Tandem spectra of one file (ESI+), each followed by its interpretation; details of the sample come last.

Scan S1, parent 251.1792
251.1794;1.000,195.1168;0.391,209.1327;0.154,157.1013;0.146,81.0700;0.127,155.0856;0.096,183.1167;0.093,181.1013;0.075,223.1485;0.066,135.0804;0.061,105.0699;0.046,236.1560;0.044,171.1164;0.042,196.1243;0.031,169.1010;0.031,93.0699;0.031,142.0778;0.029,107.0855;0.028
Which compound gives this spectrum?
Composition C19H23+; not identified further. (p = 0.99). Observed at 11.4 min.
Fragment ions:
  251.1794 = precursor
  236.1560 = C18H20+•
  223.1485 = C17H19+
  209.1327 = C16H17+
  195.1168 = C15H15+
  183.1167 = C14H15+
  181.1013 = C14H13+
  171.1164 = C13H15+
  169.1010 = C13H13+
  157.1013 = C12H13+
  155.0856 = C12H11+
  107.0855 = C8H11+
  105.0699 = C8H9+
  93.0699 = C7H9+
  81.0700 = C6H9+

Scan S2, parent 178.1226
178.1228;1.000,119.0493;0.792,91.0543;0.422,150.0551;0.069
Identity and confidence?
Composition C11H16NO+; not identified further. (p = 1.00). Observed at 11.1 min.
Ranked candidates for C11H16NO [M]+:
  [(E)-2-(4-hydroxyphenyl)ethenyl]-trimethylazanium, C[N+](C)(C)C=Cc1ccc(O)cc1 (0.12)
  trimethyl(phenacyl)azanium, C[N+](C)(C)CC(=O)c1ccccc1 (0.10)
  trimethyl-(4-methylbenzoyl)azanium, Cc1ccc(C(=O)[N+](C)(C)C)cc1 (0.06)
  (2-formylphenyl)methyl-trimethylazanium, C[N+](C)(C)Cc1ccccc1C=O (0.05)
  something else (0.67)
Fragment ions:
  178.1228 = precursor
  119.0493 = C8H7O+
  91.0543 = C7H7+

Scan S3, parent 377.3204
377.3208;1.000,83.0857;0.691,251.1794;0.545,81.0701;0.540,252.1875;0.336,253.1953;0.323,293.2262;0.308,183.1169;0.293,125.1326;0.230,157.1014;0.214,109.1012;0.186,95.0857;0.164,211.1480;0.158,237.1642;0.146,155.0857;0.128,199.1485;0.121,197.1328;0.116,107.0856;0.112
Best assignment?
Composition C28H41+; not identified further. Class: Steroids and steroid derivatives. (p = 0.94). Observed at 11.6 min.
Ranked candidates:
  CC(C)C(C)C=CC(C)C1CCC2C3=CC=C4C=CCCC4(C)C3=CCC21C as [M+H]+ (0.10)
  1alpha-hydroxyvitamin D2, C=C1C(=CC=C2CCCC3(C)C2CCC3C(C)C=CC(C)C(C)C)CC(O)CC1O as [M+H-2H2O]+ (0.03)
  something else (0.87)
Fragment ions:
  377.3208 = precursor
  293.2262 = C22H29+
  253.1953 = C19H25+
  252.1875 = C19H24+•
  251.1794 = C19H23+
  237.1642 = C18H21+
  211.1480 = C16H19+
  199.1485 = C15H19+
  197.1328 = C15H17+
  183.1169 = C14H15+
  157.1014 = C12H13+
  155.0857 = C12H11+
  125.1326 = C9H17+
  109.1012 = C8H13+
  107.0856 = C8H11+
  95.0857 = C7H11+
  83.0857 = C6H11+
  81.0701 = C6H9+

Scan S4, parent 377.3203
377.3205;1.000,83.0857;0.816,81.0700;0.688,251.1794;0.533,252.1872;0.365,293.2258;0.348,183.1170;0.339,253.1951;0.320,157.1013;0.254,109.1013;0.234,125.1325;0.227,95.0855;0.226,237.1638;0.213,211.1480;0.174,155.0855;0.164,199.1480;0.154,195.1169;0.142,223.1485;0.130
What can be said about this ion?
Composition C28H41+; not identified further. Class: Steroids and steroid derivatives. (p = 0.94). Observed at 11.4 min.
Ranked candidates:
  CC(C)C(C)C=CC(C)C1CCC2C3=CC=C4C=CCCC4(C)C3=CCC21C as [M+H]+ (0.10)
  1alpha-hydroxyvitamin D2, C=C1C(=CC=C2CCCC3(C)C2CCC3C(C)C=CC(C)C(C)C)CC(O)CC1O as [M+H-2H2O]+ (0.03)
  something else (0.87)
Fragment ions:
  377.3205 = precursor
  293.2258 = C22H29+
  253.1951 = C19H25+
  252.1872 = C19H24+•
  251.1794 = C19H23+
  237.1638 = C18H21+
  223.1485 = C17H19+
  211.1480 = C16H19+
  199.1480 = C15H19+
  195.1169 = C15H15+
  183.1170 = C14H15+
  157.1013 = C12H13+
  155.0855 = C12H11+
  125.1325 = C9H17+
  109.1013 = C8H13+
  95.0855 = C7H11+
  83.0857 = C6H11+
  81.0700 = C6H9+

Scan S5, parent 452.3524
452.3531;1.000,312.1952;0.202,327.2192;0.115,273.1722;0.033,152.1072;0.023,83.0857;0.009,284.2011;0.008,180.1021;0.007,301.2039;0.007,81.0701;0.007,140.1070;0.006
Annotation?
Precursor ion composition C30H46NO2+; no structure assigned. Observed at 11.0 min.
Fragment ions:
  452.3531 = precursor
  327.2192 = C21H29NO2+•
  312.1952 = C20H26NO2+
  273.1722 = C17H23NO2+•
  152.1072 = C9H14NO+
  83.0857 = C6H11+

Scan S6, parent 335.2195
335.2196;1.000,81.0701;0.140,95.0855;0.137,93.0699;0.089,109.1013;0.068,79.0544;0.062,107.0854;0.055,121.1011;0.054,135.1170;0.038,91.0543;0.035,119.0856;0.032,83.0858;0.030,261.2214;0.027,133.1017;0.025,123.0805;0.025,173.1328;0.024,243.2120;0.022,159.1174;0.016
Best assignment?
Ion C18H32NaO4+, likely [M+Na]+ of C18H32O4; structure open. (p = 0.91). Observed at 11.6 min.
Fragment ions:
  335.2196 = precursor
  261.2214 = C18H29O+
  173.1328 = C13H17+
  159.1174 = C12H15+
  135.1170 = C10H15+
  133.1017 = C10H13+
  123.0805 = C8H11O+
  121.1011 = C9H13+
  119.0856 = C9H11+
  109.1013 = C8H13+
  107.0854 = C8H11+
  95.0855 = C7H11+
  93.0699 = C7H9+
  91.0543 = C7H7+
  83.0858 = C6H11+
  81.0701 = C6H9+
  79.0544 = C6H7+

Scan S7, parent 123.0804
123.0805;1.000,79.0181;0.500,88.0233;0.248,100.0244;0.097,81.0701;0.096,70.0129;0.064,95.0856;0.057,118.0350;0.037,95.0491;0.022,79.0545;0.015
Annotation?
Ion C8H11O+, likely [M+H]+ of C8H10O; structure open. (p = 0.99). Observed at 11.7 min.
Ranked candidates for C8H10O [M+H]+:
  4-Ethylphenol, CCc1ccc(O)cc1 (0.13)
  1-Phenylethanol, CC(O)c1ccccc1 (0.05)
  2-Methylbenzyl alcohol, Cc1ccccc1CO (0.04)
  2,6-Xylenol, Cc1cccc(C)c1O (0.03)
  something else (0.75)
Fragment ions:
  123.0805 = precursor
  95.0856 = C7H11+
  95.0491 = C6H7O+
  81.0701 = C6H9+
  79.0181 = C5H3O+

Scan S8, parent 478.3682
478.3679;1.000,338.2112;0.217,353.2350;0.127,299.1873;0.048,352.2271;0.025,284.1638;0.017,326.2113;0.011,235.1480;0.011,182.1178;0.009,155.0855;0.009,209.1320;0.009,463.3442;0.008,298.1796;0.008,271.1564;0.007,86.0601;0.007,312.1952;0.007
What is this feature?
Formula only (level 4): C32H47NO2, [M+H]+. Observed at 11.3 min.
Fragment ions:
  478.3679 = precursor
  353.2350 = C23H31NO2+•
  352.2271 = C23H30NO2+
  338.2112 = C22H28NO2+
  326.2113 = C21H28NO2+
  299.1873 = C19H25NO2+•
  284.1638 = C18H22NO2+
  235.1480 = C18H19+
  182.1178 = C10H16NO2+

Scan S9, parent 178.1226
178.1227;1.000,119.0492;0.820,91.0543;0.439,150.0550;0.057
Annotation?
Composition C11H16NO+; not identified further. (p = 1.00). Observed at 11.5 min.
Ranked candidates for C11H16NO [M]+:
  [(E)-2-(4-hydroxyphenyl)ethenyl]-trimethylazanium, C[N+](C)(C)C=Cc1ccc(O)cc1 (0.12)
  trimethyl(phenacyl)azanium, C[N+](C)(C)CC(=O)c1ccccc1 (0.10)
  trimethyl-(4-methylbenzoyl)azanium, Cc1ccc(C(=O)[N+](C)(C)C)cc1 (0.06)
  (2-formylphenyl)methyl-trimethylazanium, C[N+](C)(C)Cc1ccccc1C=O (0.05)
  something else (0.67)
Fragment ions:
  178.1227 = precursor
  119.0492 = C8H7O+
  91.0543 = C7H7+

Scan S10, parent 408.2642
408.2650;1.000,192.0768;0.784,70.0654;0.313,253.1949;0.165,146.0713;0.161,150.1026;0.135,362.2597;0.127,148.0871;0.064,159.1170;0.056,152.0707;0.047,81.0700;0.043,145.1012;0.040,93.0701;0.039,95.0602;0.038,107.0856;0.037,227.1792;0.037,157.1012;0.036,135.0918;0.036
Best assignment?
Best ion formula, uncertain: C25H34N3O2+. (p = 0.55). Observed at 11.8 min.
Fragment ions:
  408.2650 = precursor
  362.2597 = C24H32N3+
  253.1949 = C19H25+
  227.1792 = C17H23+
  192.0768 = C9H10N3O2+
  159.1170 = C12H15+
  157.1012 = C12H13+
  152.0707 = C8H10NO2+
  150.1026 = C8H12N3+
  148.0871 = C8H10N3+
  146.0713 = C8H8N3+
  145.1012 = C11H13+
  135.0918 = C8H11N2+
  107.0856 = C8H11+
  95.0602 = C5H7N2+
  93.0701 = C7H9+
  81.0700 = C6H9+
  70.0654 = C4H8N+

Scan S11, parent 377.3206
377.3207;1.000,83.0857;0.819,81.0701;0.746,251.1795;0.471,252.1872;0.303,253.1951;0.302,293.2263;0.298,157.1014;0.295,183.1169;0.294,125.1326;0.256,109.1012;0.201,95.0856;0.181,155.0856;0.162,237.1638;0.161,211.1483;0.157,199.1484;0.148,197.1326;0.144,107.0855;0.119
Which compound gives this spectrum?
Composition C28H41+; not identified further. Class: Steroids and steroid derivatives. (p = 0.94). Observed at 11.0 min.
Ranked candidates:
  CC(C)C(C)C=CC(C)C1CCC2C3=CC=C4C=CCCC4(C)C3=CCC21C as [M+H]+ (0.10)
  1alpha-hydroxyvitamin D2, C=C1C(=CC=C2CCCC3(C)C2CCC3C(C)C=CC(C)C(C)C)CC(O)CC1O as [M+H-2H2O]+ (0.03)
  something else (0.87)
Fragment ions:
  377.3207 = precursor
  293.2263 = C22H29+
  253.1951 = C19H25+
  252.1872 = C19H24+•
  251.1795 = C19H23+
  237.1638 = C18H21+
  211.1483 = C16H19+
  199.1484 = C15H19+
  197.1326 = C15H17+
  183.1169 = C14H15+
  157.1014 = C12H13+
  155.0856 = C12H11+
  125.1326 = C9H17+
  109.1012 = C8H13+
  107.0855 = C8H11+
  95.0856 = C7H11+
  83.0857 = C6H11+
  81.0701 = C6H9+

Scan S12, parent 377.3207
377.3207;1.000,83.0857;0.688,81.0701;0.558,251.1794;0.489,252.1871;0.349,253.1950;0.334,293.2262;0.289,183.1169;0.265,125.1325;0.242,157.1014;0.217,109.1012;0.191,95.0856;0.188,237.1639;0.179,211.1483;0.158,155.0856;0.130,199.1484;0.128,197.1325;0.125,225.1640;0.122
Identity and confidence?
Composition C28H41+; not identified further. Class: Steroids and steroid derivatives. (p = 0.94). Observed at 11.7 min.
Ranked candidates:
  CC(C)C(C)C=CC(C)C1CCC2C3=CC=C4C=CCCC4(C)C3=CCC21C as [M+H]+ (0.10)
  1alpha-hydroxyvitamin D2, C=C1C(=CC=C2CCCC3(C)C2CCC3C(C)C=CC(C)C(C)C)CC(O)CC1O as [M+H-2H2O]+ (0.03)
  something else (0.87)
Fragment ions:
  377.3207 = precursor
  293.2262 = C22H29+
  253.1950 = C19H25+
  252.1871 = C19H24+•
  251.1794 = C19H23+
  237.1639 = C18H21+
  225.1640 = C17H21+
  211.1483 = C16H19+
  199.1484 = C15H19+
  197.1325 = C15H17+
  183.1169 = C14H15+
  157.1014 = C12H13+
  155.0856 = C12H11+
  125.1325 = C9H17+
  109.1012 = C8H13+
  95.0856 = C7H11+
  83.0857 = C6H11+
  81.0701 = C6H9+

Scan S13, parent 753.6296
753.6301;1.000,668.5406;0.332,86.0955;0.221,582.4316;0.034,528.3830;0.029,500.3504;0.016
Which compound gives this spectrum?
Not annotated. Observed at 11.3 min.

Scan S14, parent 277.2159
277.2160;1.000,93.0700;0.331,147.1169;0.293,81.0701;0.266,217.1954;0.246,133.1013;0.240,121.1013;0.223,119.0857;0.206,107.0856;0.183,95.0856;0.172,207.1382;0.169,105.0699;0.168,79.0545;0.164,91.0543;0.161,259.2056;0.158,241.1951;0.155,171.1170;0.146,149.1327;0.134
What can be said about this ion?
Composition C18H29O2+; not identified further. Class: Fatty Acyls. (p = 1.00). Observed at 11.8 min.
Fragment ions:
  277.2160 = precursor
  259.2056 = C18H27O+
  241.1951 = C18H25+
  217.1954 = C16H25+
  207.1382 = C13H19O2+
  149.1327 = C11H17+
  147.1169 = C11H15+
  133.1013 = C10H13+
  121.1013 = C9H13+
  119.0857 = C9H11+
  107.0856 = C8H11+
  105.0699 = C8H9+
  95.0856 = C7H11+
  93.0700 = C7H9+
  91.0543 = C7H7+
  81.0701 = C6H9+
  79.0545 = C6H7+

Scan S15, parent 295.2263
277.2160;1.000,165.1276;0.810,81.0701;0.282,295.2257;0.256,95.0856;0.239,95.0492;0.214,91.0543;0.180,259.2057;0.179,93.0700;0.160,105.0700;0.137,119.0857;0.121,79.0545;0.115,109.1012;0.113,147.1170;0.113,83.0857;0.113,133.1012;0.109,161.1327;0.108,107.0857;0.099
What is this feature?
Composition C18H31O3+; not identified further. (p = 1.00). Observed at 11.6 min.
Fragment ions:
  295.2257 = precursor
  277.2160 = C18H29O2+
  259.2057 = C18H27O+
  165.1276 = C11H17O+
  161.1327 = C12H17+
  147.1170 = C11H15+
  133.1012 = C10H13+
  119.0857 = C9H11+
  109.1012 = C8H13+
  107.0857 = C8H11+
  105.0700 = C8H9+
  95.0856 = C7H11+
  95.0492 = C6H7O+
  93.0700 = C7H9+
  91.0543 = C7H7+
  83.0857 = C6H11+
  81.0701 = C6H9+
  79.0545 = C6H7+

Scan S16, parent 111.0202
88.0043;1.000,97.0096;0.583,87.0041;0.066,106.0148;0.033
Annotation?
Not annotated. Observed at 11.5 min.

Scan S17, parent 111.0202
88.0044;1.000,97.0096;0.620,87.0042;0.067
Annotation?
Unassigned. Observed at 11.7 min.

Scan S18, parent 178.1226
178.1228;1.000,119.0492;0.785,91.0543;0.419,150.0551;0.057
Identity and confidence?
Composition C11H16NO+; not identified further. (p = 1.00). Observed at 11.7 min.
Ranked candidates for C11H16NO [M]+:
  [(E)-2-(4-hydroxyphenyl)ethenyl]-trimethylazanium, C[N+](C)(C)C=Cc1ccc(O)cc1 (0.12)
  trimethyl(phenacyl)azanium, C[N+](C)(C)CC(=O)c1ccccc1 (0.10)
  trimethyl-(4-methylbenzoyl)azanium, Cc1ccc(C(=O)[N+](C)(C)C)cc1 (0.06)
  (2-formylphenyl)methyl-trimethylazanium, C[N+](C)(C)Cc1ccccc1C=O (0.05)
  something else (0.67)
Fragment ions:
  178.1228 = precursor
  119.0492 = C8H7O+
  91.0543 = C7H7+

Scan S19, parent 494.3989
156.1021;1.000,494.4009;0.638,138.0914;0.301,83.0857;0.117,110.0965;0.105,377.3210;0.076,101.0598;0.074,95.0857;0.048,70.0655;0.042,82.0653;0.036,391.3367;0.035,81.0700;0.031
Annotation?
Formula only (level 4): ion C33H52NO2+; adduct uncertain. Observed at 11.6 min.
Fragment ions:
  494.4009 = precursor
  377.3210 = C28H41+
  156.1021 = C8H14NO2+
  138.0914 = C8H12NO+
  110.0965 = C7H12N+
  101.0598 = C5H9O2+
  95.0857 = C7H11+
  83.0857 = C6H11+
  70.0655 = C4H8N+

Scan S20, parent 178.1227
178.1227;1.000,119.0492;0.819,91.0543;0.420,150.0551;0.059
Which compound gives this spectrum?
Composition C11H16NO+; not identified further. (p = 1.00). Observed at 11.3 min.
Ranked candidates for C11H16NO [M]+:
  [(E)-2-(4-hydroxyphenyl)ethenyl]-trimethylazanium, C[N+](C)(C)C=Cc1ccc(O)cc1 (0.12)
  trimethyl(phenacyl)azanium, C[N+](C)(C)CC(=O)c1ccccc1 (0.10)
  trimethyl-(4-methylbenzoyl)azanium, Cc1ccc(C(=O)[N+](C)(C)C)cc1 (0.06)
  (2-formylphenyl)methyl-trimethylazanium, C[N+](C)(C)Cc1ccccc1C=O (0.05)
  something else (0.67)
Fragment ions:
  178.1227 = precursor
  119.0492 = C8H7O+
  91.0543 = C7H7+

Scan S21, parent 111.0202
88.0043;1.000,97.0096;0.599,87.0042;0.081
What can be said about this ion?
Unassigned. Observed at 11.1 min.

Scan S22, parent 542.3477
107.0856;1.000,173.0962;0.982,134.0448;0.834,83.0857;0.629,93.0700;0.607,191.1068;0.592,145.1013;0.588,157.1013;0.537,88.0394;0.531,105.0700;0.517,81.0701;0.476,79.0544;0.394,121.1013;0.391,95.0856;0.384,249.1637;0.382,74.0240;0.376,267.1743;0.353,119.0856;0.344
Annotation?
Composition C32H48NO6+; not identified further. Class: Steroids and steroid derivatives. (p = 0.94). Observed at 11.5 min.
Fragment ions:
  267.1743 = C19H23O+
  249.1637 = C19H21+
  191.1068 = C12H15O2+
  173.0962 = C12H13O+
  157.1013 = C12H13+
  145.1013 = C11H13+
  134.0448 = C4H8NO4+
  121.1013 = C9H13+
  119.0856 = C9H11+
  107.0856 = C8H11+
  105.0700 = C8H9+
  95.0856 = C7H11+
  93.0700 = C7H9+
  88.0394 = C3H6NO2+
  83.0857 = C6H11+
  81.0701 = C6H9+
  79.0544 = C6H7+
  74.0240 = C2H4NO2+

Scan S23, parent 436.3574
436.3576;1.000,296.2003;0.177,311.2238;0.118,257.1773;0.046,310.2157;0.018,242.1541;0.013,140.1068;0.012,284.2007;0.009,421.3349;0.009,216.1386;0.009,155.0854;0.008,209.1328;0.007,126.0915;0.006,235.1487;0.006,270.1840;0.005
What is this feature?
Best ion formula, uncertain: C30H46NO+. (p = 0.76). Observed at 11.3 min.
Ranked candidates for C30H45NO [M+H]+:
  C=C(CCC(C)C1CCN=C2C3=C(CCC21C)C1(C)C=CC(=O)C(C)(C)C1CC3)C(C)C (in silico) (0.10)
  something else (0.90)
Fragment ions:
  436.3576 = precursor
  311.2238 = C21H29NO+•
  310.2157 = C21H28NO+
  296.2003 = C20H26NO+
  284.2007 = C19H26NO+
  257.1773 = C17H23NO+•
  242.1541 = C16H20NO+
  216.1386 = C14H18NO+
  155.0854 = C12H11+
  140.1068 = C8H14NO+

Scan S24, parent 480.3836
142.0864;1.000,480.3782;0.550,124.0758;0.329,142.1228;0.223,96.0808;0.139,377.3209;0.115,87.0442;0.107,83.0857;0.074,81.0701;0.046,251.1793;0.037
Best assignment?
Not annotated. Observed at 11.7 min.

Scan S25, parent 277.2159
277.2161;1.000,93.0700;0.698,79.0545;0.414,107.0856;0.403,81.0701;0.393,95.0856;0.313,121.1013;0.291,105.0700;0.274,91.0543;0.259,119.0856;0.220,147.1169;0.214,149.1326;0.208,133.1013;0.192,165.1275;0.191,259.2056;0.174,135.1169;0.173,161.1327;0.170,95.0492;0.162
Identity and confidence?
Composition C18H29O2+; not identified further. (p = 1.00). Observed at 11.6 min.
Fragment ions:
  277.2161 = precursor
  259.2056 = C18H27O+
  165.1275 = C11H17O+
  161.1327 = C12H17+
  149.1326 = C11H17+
  147.1169 = C11H15+
  135.1169 = C10H15+
  133.1013 = C10H13+
  121.1013 = C9H13+
  119.0856 = C9H11+
  107.0856 = C8H11+
  105.0700 = C8H9+
  95.0856 = C7H11+
  95.0492 = C6H7O+
  93.0700 = C7H9+
  91.0543 = C7H7+
  81.0701 = C6H9+
  79.0545 = C6H7+

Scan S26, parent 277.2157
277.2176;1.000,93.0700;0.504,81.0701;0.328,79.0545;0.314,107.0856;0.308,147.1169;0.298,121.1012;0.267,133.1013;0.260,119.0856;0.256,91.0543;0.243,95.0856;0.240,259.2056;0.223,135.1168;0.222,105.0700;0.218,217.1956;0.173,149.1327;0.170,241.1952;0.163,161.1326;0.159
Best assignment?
Composition C18H29O2+; not identified further. (p = 1.00). Observed at 11.1 min.
Fragment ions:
  277.2176 = precursor
  259.2056 = C18H27O+
  241.1952 = C18H25+
  217.1956 = C16H25+
  161.1326 = C12H17+
  149.1327 = C11H17+
  147.1169 = C11H15+
  135.1168 = C10H15+
  133.1013 = C10H13+
  121.1012 = C9H13+
  119.0856 = C9H11+
  107.0856 = C8H11+
  105.0700 = C8H9+
  95.0856 = C7H11+
  93.0700 = C7H9+
  91.0543 = C7H7+
  81.0701 = C6H9+
  79.0545 = C6H7+

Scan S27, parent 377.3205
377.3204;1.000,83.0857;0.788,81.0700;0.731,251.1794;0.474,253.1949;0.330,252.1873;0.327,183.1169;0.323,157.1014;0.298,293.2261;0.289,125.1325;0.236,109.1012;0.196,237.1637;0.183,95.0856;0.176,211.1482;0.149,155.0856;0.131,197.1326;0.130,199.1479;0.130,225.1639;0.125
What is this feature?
Composition C28H41+; not identified further. Class: Steroids and steroid derivatives. (p = 0.94). Observed at 11.1 min.
Ranked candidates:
  CC(C)C(C)C=CC(C)C1CCC2C3=CC=C4C=CCCC4(C)C3=CCC21C as [M+H]+ (0.10)
  1alpha-hydroxyvitamin D2, C=C1C(=CC=C2CCCC3(C)C2CCC3C(C)C=CC(C)C(C)C)CC(O)CC1O as [M+H-2H2O]+ (0.03)
  something else (0.87)
Fragment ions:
  377.3204 = precursor
  293.2261 = C22H29+
  253.1949 = C19H25+
  252.1873 = C19H24+•
  251.1794 = C19H23+
  237.1637 = C18H21+
  225.1639 = C17H21+
  211.1482 = C16H19+
  199.1479 = C15H19+
  197.1326 = C15H17+
  183.1169 = C14H15+
  157.1014 = C12H13+
  155.0856 = C12H11+
  125.1325 = C9H17+
  109.1012 = C8H13+
  95.0856 = C7H11+
  83.0857 = C6H11+
  81.0700 = C6H9+

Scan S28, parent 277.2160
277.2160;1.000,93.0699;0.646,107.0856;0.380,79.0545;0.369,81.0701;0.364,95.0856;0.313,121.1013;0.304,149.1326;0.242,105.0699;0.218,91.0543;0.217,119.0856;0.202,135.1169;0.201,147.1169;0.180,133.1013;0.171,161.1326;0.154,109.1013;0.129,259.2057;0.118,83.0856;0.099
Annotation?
Composition C18H29O2+; not identified further. (p = 1.00). Observed at 11.5 min.
Fragment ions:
  277.2160 = precursor
  259.2057 = C18H27O+
  161.1326 = C12H17+
  149.1326 = C11H17+
  147.1169 = C11H15+
  135.1169 = C10H15+
  133.1013 = C10H13+
  121.1013 = C9H13+
  119.0856 = C9H11+
  109.1013 = C8H13+
  107.0856 = C8H11+
  105.0699 = C8H9+
  95.0856 = C7H11+
  93.0699 = C7H9+
  91.0543 = C7H7+
  83.0856 = C6H11+
  81.0701 = C6H9+
  79.0545 = C6H7+

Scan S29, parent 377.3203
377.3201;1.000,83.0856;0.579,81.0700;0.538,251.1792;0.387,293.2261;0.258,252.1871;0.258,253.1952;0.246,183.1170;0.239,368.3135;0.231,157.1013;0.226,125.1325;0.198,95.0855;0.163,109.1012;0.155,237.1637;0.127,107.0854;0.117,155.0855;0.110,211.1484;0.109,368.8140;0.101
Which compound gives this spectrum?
Composition C28H41+; not identified further. Class: Steroids and steroid derivatives. (p = 0.94). Observed at 11.3 min.
Ranked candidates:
  CC(C)C(C)C=CC(C)C1CCC2C3=CC=C4C=CCCC4(C)C3=CCC21C as [M+H]+ (0.10)
  1alpha-hydroxyvitamin D2, C=C1C(=CC=C2CCCC3(C)C2CCC3C(C)C=CC(C)C(C)C)CC(O)CC1O as [M+H-2H2O]+ (0.03)
  something else (0.87)
Fragment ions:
  377.3201 = precursor
  293.2261 = C22H29+
  253.1952 = C19H25+
  252.1871 = C19H24+•
  251.1792 = C19H23+
  237.1637 = C18H21+
  211.1484 = C16H19+
  183.1170 = C14H15+
  157.1013 = C12H13+
  155.0855 = C12H11+
  125.1325 = C9H17+
  109.1012 = C8H13+
  107.0854 = C8H11+
  95.0855 = C7H11+
  83.0856 = C6H11+
  81.0700 = C6H9+

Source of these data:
Sample origin: Ampelomyces
Instrument: Q Exactive
Sample: method: Scherzo column, positive ESI, Q Exactive; extract: methanol-water (1:1); time: 1 month; material: fungal Mycelia
Project: Tomato Endophyte Positive Mode
MassIVE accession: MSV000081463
